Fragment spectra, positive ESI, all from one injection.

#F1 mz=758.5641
104.1045/76
184.0710/78 (C5H15NO4P+)
185.1106/20
237.1769/27
331.9474/22
382.0187/22
446.0293/21
468.4543/27 (C33H58N+)
474.7090/28
480.1302/20
504.9309/27
532.9127/23
547.8215/31
555.9916/20
571.8967/22
590.7703/24
605.3449/26
645.7543/22
657.6492/21
700.3864/20
755.5695/26
758.5614/999 (C42H81NO8P+ (precursor))
Call: PC 34:2, C42H80NO8P, [M+H]+; phosphatidylcholine by its class-specific fragments. Only the total of carbons and double bonds is known. RT = 13.5 min

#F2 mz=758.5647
124.9945/67
132.9798/14
184.0750/114 (C12H10NO+)
254.0661/16
286.0237/15
296.9820/18
418.2604/16
432.8948/20
433.8643/13
441.8605/13
483.1942/14
496.3274/16
500.8190/16
556.0948/18
566.8622/15
620.7734/17
623.8511/15
630.2405/15
683.8881/14
713.8654/13
753.3026/17
758.5577/999
Call: Level 3: PC 34:2 | C42H80NO8P | [M+H]+. Only the total of carbons and double bonds is known. RT = 13.8 min

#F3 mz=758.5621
104.1174/17
124.9898/29
126.0000/11
184.0751/35 (C12H10NO+)
311.6973/13
342.0104/15
365.7993/12
379.9521/22
444.8393/12
483.5356/14
503.1775/15
534.0837/20
584.1291/12
601.1813/16
620.9534/14
640.3239/15
665.5368/12
675.3701/13
683.3450/13
708.0511/12
753.9284/19
758.5670/999 (C42H81NO8P+ (precursor))
Call: Fragments are those of a phosphatidylcholine. Mass fits PC 34:2, C42H80NO8P, as [M+H]+. Only the total of carbons and double bonds is known. RT = 13.7 min

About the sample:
Organism or sample type: Homo sapiens
Acquired on: micrOTOF-Q II
Preparation in this study: Venous blood extracted with acetonitrile-methanol (1:1); reverse phase C18 LC, electrospray positive mode on a micrOTOF-Q II.
Clinical group: COVID-19 (SARS-CoV-2), hospitalized
Extract: acetonitrile-methanol (1:1)
Method: reverse phase C18, ESI positive, micrOTOF-Q II
Material: blood
Data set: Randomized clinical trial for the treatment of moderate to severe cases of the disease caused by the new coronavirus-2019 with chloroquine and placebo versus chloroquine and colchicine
